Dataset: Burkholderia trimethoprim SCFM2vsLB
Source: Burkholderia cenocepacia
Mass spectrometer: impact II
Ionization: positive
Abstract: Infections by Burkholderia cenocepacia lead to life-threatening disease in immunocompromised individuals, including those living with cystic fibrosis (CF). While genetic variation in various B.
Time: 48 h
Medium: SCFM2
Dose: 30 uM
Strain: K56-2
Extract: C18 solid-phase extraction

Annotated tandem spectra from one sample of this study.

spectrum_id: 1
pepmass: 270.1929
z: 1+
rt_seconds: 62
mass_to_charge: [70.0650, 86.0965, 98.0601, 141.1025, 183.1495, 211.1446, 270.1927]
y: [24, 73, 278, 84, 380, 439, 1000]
annotation: ["C4H8N+", "C5H12N+", "C5H8NO+", "C7H13N2O+", "C10H19N2O+ loss of C2H5N3O", "C11H19N2O2+ loss of CH5N3", "C12H24N5O2+ precursor"]
-> C12H24N5O2+; most likely C12H23N5O2 as [M+H]+. No structure assigned. Estimated probability 0.97.
Chance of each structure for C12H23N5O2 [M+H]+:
  44% cyclo(L-Leu-Arg), CC(C)CC1NC(=O)C(CCCNC(=N)N)NC1=O
  7% CCC(C)C1NC(=O)C(CCCNC(=N)N)NC1=O (in silico)
  49% not listed

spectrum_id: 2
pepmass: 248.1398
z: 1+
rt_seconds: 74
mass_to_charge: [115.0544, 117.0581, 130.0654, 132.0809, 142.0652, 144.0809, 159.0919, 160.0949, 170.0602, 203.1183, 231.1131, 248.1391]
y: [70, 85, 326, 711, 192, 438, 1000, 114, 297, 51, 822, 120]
annotation: ["C9H7+", null, "C9H8N+", "C9H10N+", "C10H8N+", "C10H10N+", "C10H11N2+ loss of C3H7NO2", null, "C11H8NO+ loss of C2H10N2O", "C12H15N2O+ loss of CH3NO", "C13H15N2O2+ loss of NH3", "C13H18N3O2+ precursor"]
-> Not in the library, but it fragments like a known compound (CC(C)(NC(=O)C(N)Cc1c[nH]c2ccccc12)C(=O)O) offset by -42.0106 = -C2H2O. Formula C13H17N3O2, [M+H]+.

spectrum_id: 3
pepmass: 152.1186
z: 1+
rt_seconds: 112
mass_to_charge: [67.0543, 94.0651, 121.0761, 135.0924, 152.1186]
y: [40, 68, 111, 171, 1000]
annotation: ["C5H7+ loss of C3H7N3", "C6H8N+ loss of C2H6N2", "C7H9N2+ loss of CH5N", "C8H11N2+ loss of NH3", "C8H14N3+ precursor"]
-> C8H14N3+; most likely C8H13N3 as [M+H]+. No structure assigned. Estimated probability 0.95.

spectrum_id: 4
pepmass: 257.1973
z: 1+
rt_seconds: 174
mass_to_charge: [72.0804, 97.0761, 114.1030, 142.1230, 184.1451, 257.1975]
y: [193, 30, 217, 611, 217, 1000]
annotation: ["C4H10N+", "C5H9N2+", "C5H12N3+", "C8H16NO+", "C9H18N3O+ loss of C3H7NO", "C12H25N4O2+ precursor"]
-> C12H25N4O2+; most likely C12H24N4O2 as [M+H]+. No structure assigned. Estimated probability 0.95.

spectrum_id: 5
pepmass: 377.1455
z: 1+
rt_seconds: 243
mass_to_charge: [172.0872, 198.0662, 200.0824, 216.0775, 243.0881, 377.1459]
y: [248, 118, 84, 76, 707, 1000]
annotation: ["C10H10N3+", "C11H8N3O+", "C11H10N3O+", null, null, "C17H21N4O6+ precursor"]
-> Neutral formula C17H20N4O6 ([M+H]+); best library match Riboflavin, SMILES Cc1cc2nc3c(=O)[nH]c(=O)nc-3n(CC(O)C(O)C(O)CO)c2cc1C.

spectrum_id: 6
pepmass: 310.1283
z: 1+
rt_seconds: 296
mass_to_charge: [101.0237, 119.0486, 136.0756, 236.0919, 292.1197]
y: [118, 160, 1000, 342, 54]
annotation: ["C4H5O3+", "C8H7O+", "C8H10NO+", "C12H14NO4+ loss of C3H6O2", "C15H18NO5+ loss of H2O"]
-> C15H20NO6+; most likely C15H19NO6 as [M+H]+. No structure assigned. Likely class: Carboxylic acids and derivatives. Estimated probability 0.94.
Chance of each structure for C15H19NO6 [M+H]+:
  13% CCOC(=O)C(Cc1ccc(O)cc1)NC(=O)CCC(=O)O (in silico)
  5% COC(=O)CCC(=O)NC(Cc1ccc(O)cc1)C(=O)OC
  82% not listed

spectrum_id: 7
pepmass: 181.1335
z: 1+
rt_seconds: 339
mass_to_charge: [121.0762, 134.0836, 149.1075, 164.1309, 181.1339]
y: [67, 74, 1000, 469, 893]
annotation: ["C7H9N2+ loss of C3H8O", null, "C9H13N2+ loss of CH4O", null, "C10H17N2O+ precursor"]
-> C10H17N2O+; most likely C10H16N2O as [M+H]+. No structure assigned. Estimated probability 0.96.

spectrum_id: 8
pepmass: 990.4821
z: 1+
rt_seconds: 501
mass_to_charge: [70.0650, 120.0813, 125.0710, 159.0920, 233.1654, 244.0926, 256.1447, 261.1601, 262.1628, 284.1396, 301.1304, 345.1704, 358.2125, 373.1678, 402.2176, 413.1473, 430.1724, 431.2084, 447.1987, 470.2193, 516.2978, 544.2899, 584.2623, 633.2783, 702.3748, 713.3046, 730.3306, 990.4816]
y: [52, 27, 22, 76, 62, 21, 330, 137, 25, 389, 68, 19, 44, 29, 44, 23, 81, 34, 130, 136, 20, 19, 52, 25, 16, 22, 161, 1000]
annotation: ["C4H8N+", "C8H10N+", "C6H9N2O+", "C10H11N2+", "C14H21N2O+", null, null, "C15H21N2O2+", null, null, null, null, null, null, null, null, null, null, null, null, null, null, null, null, null, null, null, "C51H64N11O10+ precursor"]
-> C51H64N11O10+; most likely C51H63N11O10 as [M+H]+. No structure assigned. Estimated probability 0.94.
